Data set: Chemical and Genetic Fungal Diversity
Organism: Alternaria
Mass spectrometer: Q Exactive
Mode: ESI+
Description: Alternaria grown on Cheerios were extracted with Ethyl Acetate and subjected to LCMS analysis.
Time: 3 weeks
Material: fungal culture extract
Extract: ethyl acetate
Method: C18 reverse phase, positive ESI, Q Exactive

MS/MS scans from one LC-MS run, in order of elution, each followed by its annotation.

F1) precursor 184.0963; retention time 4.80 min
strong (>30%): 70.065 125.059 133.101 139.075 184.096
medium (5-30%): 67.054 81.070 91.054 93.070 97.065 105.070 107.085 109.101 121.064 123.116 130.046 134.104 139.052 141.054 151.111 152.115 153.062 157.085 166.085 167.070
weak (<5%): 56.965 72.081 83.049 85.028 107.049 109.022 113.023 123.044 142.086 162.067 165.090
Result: Ion formula C9H14NO3+; adduct and structure open.
Assigned peaks: 184.096: precursor | 167.070: C9H11O3+ | 166.085: C9H12NO2+ | 157.085: C8H13O3+ | 142.086: C7H12NO2+ | 141.054: C7H9O3+ | 139.075: C8H11O2+ | 125.059: C7H9O2+ | 123.044: C7H7O2+ | 121.064: C8H9O+ | 113.023: C5H5O3+ | 109.101: C8H13+ | 107.085: C8H11+ | 107.049: C7H7O+ | 105.070: C8H9+ | 97.065: C6H9O+ | 93.070: C7H9+ | 91.054: C7H7+ | 85.028: C4H5O2+ | 83.049: C5H7O+ | 81.070: C6H9+ | 72.081: C4H10N+ | 70.065: C4H8N+ | 67.054: C5H7+

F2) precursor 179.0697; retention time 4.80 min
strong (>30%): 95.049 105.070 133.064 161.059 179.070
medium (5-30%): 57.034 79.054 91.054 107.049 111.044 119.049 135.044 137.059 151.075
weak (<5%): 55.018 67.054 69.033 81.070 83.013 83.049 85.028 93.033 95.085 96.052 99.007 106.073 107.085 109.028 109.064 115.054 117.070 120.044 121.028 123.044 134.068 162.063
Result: C10H11O3+; most likely C10H10O3 as [M+H]+. No structure assigned.
Assigned peaks: 179.070: precursor | 161.059: C10H9O2+ | 151.075: C9H11O2+ | 137.059: C8H9O2+ | 135.044: C8H7O2+ | 133.064: C9H9O+ | 123.044: C7H7O2+ | 119.049: C8H7O+ | 117.070: C9H9+ | 115.054: C9H7+ | 111.044: C6H7O2+ | 109.064: C7H9O+ | 109.028: C6H5O2+ | 107.049: C7H7O+ | 105.070: C8H9+ | 95.049: C6H7O+ | 91.054: C7H7+ | 85.028: C4H5O2+ | 83.049: C5H7O+ | 83.013: C4H3O2+ | 81.070: C6H9+ | 79.054: C6H7+ | 69.033: C4H5O+ | 57.034: C3H5O+ | 55.018: C3H3O+

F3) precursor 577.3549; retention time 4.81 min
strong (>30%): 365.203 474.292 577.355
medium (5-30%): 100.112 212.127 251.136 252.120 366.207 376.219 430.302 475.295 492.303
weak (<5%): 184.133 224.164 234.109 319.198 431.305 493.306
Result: C28H50N4NaO7+; most likely C28H50N4O7 as [M+Na]+. No structure assigned.
Assigned peaks: 577.355: precursor | 492.303: C24H43N3NaO6+ | 474.292: C24H41N3NaO5+ | 430.302: C23H41N3NaO3+ | 376.219: C18H31N3NaO4+ | 252.120: C11H19NNaO4+ | 251.136: C11H20N2NaO3+ | 212.127: C11H18NO3+ | 100.112: C6H14N+

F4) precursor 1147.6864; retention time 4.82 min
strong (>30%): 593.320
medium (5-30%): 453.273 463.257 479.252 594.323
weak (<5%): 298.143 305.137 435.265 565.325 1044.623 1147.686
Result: Unassigned.

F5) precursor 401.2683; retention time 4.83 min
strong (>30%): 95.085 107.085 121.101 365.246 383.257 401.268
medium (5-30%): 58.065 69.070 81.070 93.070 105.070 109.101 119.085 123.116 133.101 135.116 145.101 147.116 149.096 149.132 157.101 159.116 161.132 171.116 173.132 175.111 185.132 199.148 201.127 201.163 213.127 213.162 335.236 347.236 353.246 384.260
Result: Ion formula C25H37O4+; adduct and structure open.
Assigned peaks: 401.268: precursor | 383.257: C25H35O3+ | 365.246: C25H33O2+ | 353.246: C24H33O2+ | 347.236: C25H31O+ | 335.236: C24H31O+ | 213.162: C16H21+ | 213.127: C15H17O+ | 201.163: C15H21+ | 201.127: C14H17O+ | 199.148: C15H19+ | 185.132: C14H17+ | 175.111: C12H15O+ | 173.132: C13H17+ | 171.116: C13H15+ | 161.132: C12H17+ | 159.116: C12H15+ | 157.101: C12H13+ | 149.132: C11H17+ | 149.096: C10H13O+ | 147.116: C11H15+ | 145.101: C11H13+ | 135.116: C10H15+ | 133.101: C10H13+ | 123.116: C9H15+ | 121.101: C9H13+ | 119.085: C9H11+ | 109.101: C8H13+ | 107.085: C8H11+ | 105.070: C8H9+ | 95.085: C7H11+ | 93.070: C7H9+ | 81.070: C6H9+ | 69.070: C5H9+

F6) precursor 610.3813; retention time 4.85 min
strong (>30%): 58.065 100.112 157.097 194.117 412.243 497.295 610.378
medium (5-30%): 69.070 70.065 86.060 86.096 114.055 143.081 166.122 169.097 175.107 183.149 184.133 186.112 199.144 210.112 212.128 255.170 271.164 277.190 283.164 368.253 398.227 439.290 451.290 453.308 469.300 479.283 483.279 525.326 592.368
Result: C30H52N5O8+; most likely C30H51N5O8 as [M+H]+. No structure assigned. Class: Peptidomimetics.
Assigned peaks: 610.378: precursor | 592.368: C30H50N5O7+ | 525.326: C26H45N4O7+ | 497.295: C24H41N4O7+ | 483.279: C23H39N4O7+ | 469.300: C23H41N4O6+ | 451.290: C23H39N4O5+ | 439.290: C22H39N4O5+ | 412.243: C20H34N3O6+ | 398.227: C19H32N3O6+ | 368.253: C19H34N3O4+ | 283.164: C14H23N2O4+ | 277.190: C16H25N2O2+ | 271.164: C13H23N2O4+ | 255.170: C13H23N2O3+ | 212.128: C11H18NO3+ | 210.112: C11H16NO3+ | 199.144: C10H19N2O2+ | 194.117: C11H16NO2+ | 186.112: C9H16NO3+ | 184.133: C10H18NO2+ | 183.149: C10H19N2O+ | 175.107: C7H15N2O3+ | 169.097: C8H13N2O2+ | 166.122: C10H16NO+ | 157.097: C7H13N2O2+ | 143.081: C6H11N2O2+ | 114.055: C5H8NO2+ | 100.112: C6H14N+ | 86.096: C5H12N+ | 86.060: C4H8NO+ | 70.065: C4H8N+ | 69.070: C5H9+ | 58.065: C3H8N+

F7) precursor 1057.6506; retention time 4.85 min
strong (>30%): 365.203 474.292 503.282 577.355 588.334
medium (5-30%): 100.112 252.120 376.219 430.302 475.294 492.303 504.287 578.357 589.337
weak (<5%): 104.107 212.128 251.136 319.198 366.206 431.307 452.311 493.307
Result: No annotation.

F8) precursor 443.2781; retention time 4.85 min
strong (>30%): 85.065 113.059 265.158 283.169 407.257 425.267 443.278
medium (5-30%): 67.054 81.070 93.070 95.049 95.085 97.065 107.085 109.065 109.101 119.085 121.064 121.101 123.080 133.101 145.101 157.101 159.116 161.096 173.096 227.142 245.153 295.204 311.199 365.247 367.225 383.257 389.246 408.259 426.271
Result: Ion formula C27H39O5+; adduct and structure open.
Assigned peaks: 443.278: precursor | 425.267: C27H37O4+ | 407.257: C27H35O3+ | 389.246: C27H33O2+ | 383.257: C25H35O3+ | 367.225: C24H31O3+ | 365.247: C25H33O2+ | 311.199: C21H27O2+ | 295.204: C21H27O+ | 283.169: C19H23O2+ | 265.158: C19H21O+ | 245.153: C16H21O2+ | 227.142: C16H19O+ | 173.096: C12H13O+ | 161.096: C11H13O+ | 159.116: C12H15+ | 157.101: C12H13+ | 145.101: C11H13+ | 133.101: C10H13+ | 123.080: C8H11O+ | 121.101: C9H13+ | 121.064: C8H9O+ | 119.085: C9H11+ | 113.059: C6H9O2+ | 109.101: C8H13+ | 109.065: C7H9O+ | 107.085: C8H11+ | 97.065: C6H9O+ | 95.085: C7H11+ | 95.049: C6H7O+ | 93.070: C7H9+ | 85.065: C5H9O+ | 81.070: C6H9+ | 67.054: C5H7+
